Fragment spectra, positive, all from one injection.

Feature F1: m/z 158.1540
158.154 : 100 "precursor"
102.092 : 32 "C5H12NO+ (loss of C4H8)"
57.070 : 5 "C4H9+ (loss of C5H11NO)"
103.095 : 3
113.964 : 2
131.975 : 1
What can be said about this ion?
Likely formula C9H19NO ([M+H]+, ion C9H20NO+). RT 4.3 min.

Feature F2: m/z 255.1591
195.139 : 100 "C12H19O2+ (loss of C2H4O2)"
109.101 : 20 "C8H13+ (loss of C6H10O4)"
139.076 : 13 "C8H11O2+ (loss of C6H12O2)"
149.133 : 12 "C11H17+ (loss of C3H6O4)"
151.148 : 12 "C11H19+ (loss of C3H4O4)"
167.143 : 9 "C11H19O+ (loss of C3H4O3)"
137.096 : 9 "C9H13O+ (loss of C5H10O3)"
196.142 : 8
57.070 : 6 "C4H9+ (loss of C10H14O4)"
95.086 : 5 "C7H11+ (loss of C7H12O4)"
193.159 : 5 "C13H21O+ (loss of CH2O3)"
191.143 : 4 "C13H19O+ (loss of CH2O2 + H2O)"
123.081 : 4 "C8H11O+ (loss of C6H12O3)"
125.097 : 4
135.081 : 3
111.081 : 3
175.148 : 3
151.112 : 2
149.060 : 2
199.096 : 2
Identity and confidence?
Likely formula C14H22O4 ([M+H]+, ion C14H23O4+). RT 4.4 min.

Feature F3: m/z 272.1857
195.139 : 100 "C12H19O2+ (loss of C2H7NO2)"
196.142 : 25
255.159 : 24 "C14H23O4+ (loss of NH3)"
256.163 : 7
109.101 : 4 "C8H13+ (loss of C6H13NO4)"
151.149 : 4 "C11H19+ (loss of C3H7NO4)"
139.076 : 4
149.133 : 4
167.143 : 3
57.071 : 2
193.159 : 2
Identity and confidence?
Ion formula C14H26NO4+; adduct and structure open. RT 4.4 min.

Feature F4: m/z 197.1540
121.101 : 100 "C9H13+ (loss of C3H8O2)"
123.081 : 54 "C8H11O+ (loss of C4H10O)"
139.112 : 17 "C9H15O+ (loss of C3H6O)"
83.049 : 9 "C5H7O+ (loss of C7H14O)"
83.086 : 8 "C6H11+ (loss of C6H10O2)"
59.050 : 7 "C3H7O+ (loss of C9H14O)"
137.096 : 7 "C9H13O+ (loss of C3H8O)"
95.086 : 7 "C7H11+ (loss of C5H10O2)"
161.133 : 7 "C12H17+ (loss of 2 H2O)"
179.144 : 5 "C12H19O+ (loss of H2O)"
109.101 : 5 "C8H13+ (loss of C4H8O2)"
122.105 : 5
119.086 : 4 "C9H11+ (loss of C3H10O2)"
97.065 : 4
137.133 : 3
85.065 : 3
124.085 : 2
135.118 : 2
69.070 : 2
141.091 : 2
154.834 : 2
139.076 : 2
81.070 : 2
Which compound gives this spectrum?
Ion formula C12H21O2+; adduct and structure open. RT 4.6 min.

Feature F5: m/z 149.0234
149.024 : 100 "precursor"
105.034 : 17 "C7H5O+ (loss of CO2)"
121.029 : 15 "C7H5O2+ (loss of CO)"
105.963 : 4
65.039 : 2 "C5H5+ (loss of C3O3)"
128.867 : 2
134.947 : 2
96.056 : 2
Annotation?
Ion formula C8H5O3+; adduct and structure open. RT 4.6 min.

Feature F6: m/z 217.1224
111.044 : 100 "C6H7O2+ (loss of C8H10)"
171.117 : 58 "C13H15+ (loss of CH2O2)"
157.101 : 47 "C12H13+ (loss of C2H4O2)"
189.128 : 40 "C13H17O+ (loss of CO)"
217.123 : 32 "precursor"
199.112 : 24 "C14H15O+ (loss of H2O)"
175.112 : 14 "C12H15O+ (loss of C2H2O)"
83.049 : 12 "C5H7O+ (loss of C9H10O)"
173.132 : 9 "C13H17+ (loss of CO2)"
131.086 : 8 "C10H11+ (loss of C4H6O2)"
156.094 : 5
173.082 : 5
123.081 : 5 "C8H11O+ (loss of C6H6O)"
200.116 : 5
147.117 : 4
159.081 : 4
155.070 : 4
97.065 : 4
121.101 : 3
93.070 : 3
55.055 : 3
What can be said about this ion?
Ion formula C14H17O2+; adduct and structure open. RT 4.6 min.

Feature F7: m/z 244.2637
244.264 : 100 "precursor"
62.061 : 26 "C2H8NO+ (loss of C13H26)"
57.070 : 11 "C4H9+ (loss of C11H25NO)"
71.086 : 9 "C5H11+ (loss of C10H23NO)"
107.967 : 5
226.181 : 5
85.101 : 4 "C6H13+ (loss of C9H21NO)"
169.086 : 4
167.107 : 3
121.101 : 3
180.175 : 2
123.081 : 2
150.095 : 2
123.117 : 2 "C9H15+ (loss of C6H19NO)"
94.995 : 1
Identity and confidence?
Likely formula C15H33NO ([M+H]+, ion C15H34NO+). RT 4.7 min.
Structure candidates for C15H33NO [M+H]+, most likely first: 2-(tridecan-2-ylamino)ethanol, CCCCCCCCCCCC(C)NCCO 0.48; not listed 0.52

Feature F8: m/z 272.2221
237.185 : 100 "C15H25O2+ (loss of H2O + NH3)"
191.180 : 61 "C14H23+ (loss of CH7NO3)"
219.175 : 46 "C15H23O+ (loss of 2 H2O + NH3)"
109.101 : 43 "C8H13+ (loss of C7H17NO3)"
177.164 : 20 "C13H21+ (loss of C2H9NO3)"
107.086 : 19 "C8H11+ (loss of C7H19NO3)"
95.086 : 19 "C7H11+ (loss of C8H19NO3)"
113.060 : 17 "C6H9O2+ (loss of C9H21NO)"
179.143 : 14 "C12H19O+ (loss of C3H11NO2)"
121.101 : 12 "C9H13+ (loss of C6H17NO3)"
135.117 : 10 "C10H15+ (loss of C5H15NO3)"
161.133 : 10 "C12H17+ (loss of C3H13NO3)"
238.189 : 9
201.165 : 8 "C15H21+ (loss of H9NO3)"
175.149 : 8 "C13H19+ (loss of C2H11NO3)"
254.248 : 8
151.112 : 8
255.196 : 8 "C15H27O3+ (loss of NH3)"
163.149 : 7 "C12H19+ (loss of C3H11NO3)"
85.065 : 7 "C5H9O+ (loss of C10H21NO2)"
113.096 : 7 "C7H13O+ (loss of C8H17NO2)"
137.097 : 7 "C9H13O+ (loss of C6H17NO2)"
83.086 : 6 "C6H11+ (loss of C9H19NO3)"
97.065 : 6 "C6H9O+ (loss of C9H21NO2)"
167.107 : 6
123.117 : 6 "C9H15+ (loss of C6H15NO3)"
81.070 : 6 "C6H9+ (loss of C9H21NO3)"
177.127 : 6 "C12H17O+ (loss of C3H13NO2)"
Which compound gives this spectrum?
Likely formula C15H26O3 ([M+NH4]+, ion C15H30NO3+). RT 4.8 min.

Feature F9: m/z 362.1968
285.149 : 100 "C18H21O3+ (loss of C2H7NO2)"
286.152 : 42
327.159 : 23 "C20H23O4+ (loss of H2O + NH3)"
243.102 : 13 "C15H15O3+ (loss of C5H13NO2)"
261.113 : 12 "C15H17O4+ (loss of C5H11NO)"
328.164 : 10
97.065 : 8 "C6H9O+"
99.044 : 7 "C5H7O2+"
107.967 : 7
303.160 : 6 "C18H23O4+ (loss of C2H5NO)"
257.154 : 6 "C17H21O2+ (loss of C3H7NO3)"
244.104 : 5
123.081 : 4 "C8H11O+"
287.155 : 4
111.081 : 4
262.116 : 3
113.060 : 3
215.107 : 3
55.055 : 3
101.060 : 3
275.198 : 3
187.112 : 2
69.070 : 2
57.034 : 2
95.085 : 2
137.097 : 2
57.070 : 2
Identity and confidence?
Likely formula C20H24O5 ([M+NH4]+, ion C20H28NO5+). RT 4.8 min.

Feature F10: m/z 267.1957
249.185 : 100 "C16H25O2+ (loss of H2O)"
221.190 : 66 "C15H25O+ (loss of CH2O2)"
203.180 : 24 "C15H23+ (loss of CH2O2 + H2O)"
137.096 : 17 "C9H13O+ (loss of C7H14O2)"
123.081 : 14 "C8H11O+ (loss of C8H16O2)"
107.086 : 13 "C8H11+ (loss of C8H16O3)"
109.102 : 12 "C8H13+ (loss of C8H14O3)"
121.101 : 12 "C9H13+ (loss of C7H14O3)"
151.112 : 12 "C10H15O+ (loss of C6H12O2)"
135.117 : 11 "C10H15+ (loss of C6H12O3)"
69.070 : 10 "C5H9+ (loss of C11H18O3)"
133.102 : 9 "C10H13+ (loss of C6H14O3)"
149.133 : 9
95.086 : 9 "C7H11+ (loss of C9H16O3)"
147.118 : 8 "C11H15+ (loss of C5H12O3)"
81.070 : 8 "C6H9+ (loss of C10H18O3)"
231.176 : 7
97.065 : 7
163.075 : 7
105.034 : 7
165.127 : 6 "C11H17O+ (loss of C5H10O2)"
119.085 : 6 "C9H11+ (loss of C7H16O3)"
250.187 : 6
222.194 : 6
123.117 : 5 "C9H15+ (loss of C7H12O3)"
209.079 : 5
267.196 : 5 "precursor"
87.044 : 5
Annotation?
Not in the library, but it fragments like 3,4-Dimethyl-5-pentyl-2-furanpropanoic acid (CCCCCc1oc(CCC(=O)O)c(C)c1C) offset by +28.0313 = +C2H4. Ion C16H27O3+, neutral C16H26O3. Treat the relationship as a lead only. RT 4.8 min.

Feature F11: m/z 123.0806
123.081 : 100 "precursor"
79.018 : 4 "C5H3O+ (loss of C3H8)"
81.070 : 4 "C6H9+ (loss of C2H2O)"
95.086 : 3 "C7H11+ (loss of CO)"
88.024 : 2
79.054 : 2 "C6H7+ (loss of C2H4O)"
105.070 : 2 "C8H9+ (loss of H2O)"
70.013 : 2
What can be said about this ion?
Likely formula C8H10O ([M+H]+, ion C8H11O+). RT 4.8 min.
Structure candidates for C8H10O [M+H]+, most likely first: 4-Ethylphenol, CCc1ccc(O)cc1 0.07; 1-Phenylethanol, CC(O)c1ccccc1 0.05; 2-Methylbenzyl alcohol, Cc1ccccc1CO 0.04; 2,6-Xylenol, Cc1cccc(C)c1O 0.03; not listed 0.81

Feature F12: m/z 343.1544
163.076 : 100 "C10H11O2+ (loss of C10H12O3)"
105.034 : 67 "C7H5O+"
198.038 : 12
327.130 : 8
226.068 : 6
164.079 : 5
228.048 : 4
123.081 : 3
97.065 : 3
109.101 : 2
Best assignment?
Ion formula C20H23O5+; adduct and structure open. RT 4.9 min.

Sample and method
Organism: Homo sapiens
Acquired on: Q Exactive
This injection: material: tooth crown (enamel and dentin); method: C18 LC-MS/MS positive mode DDA, Q Exactive; treatment: no bleaching (control)
Data set: phase 3 300 human teeth samples
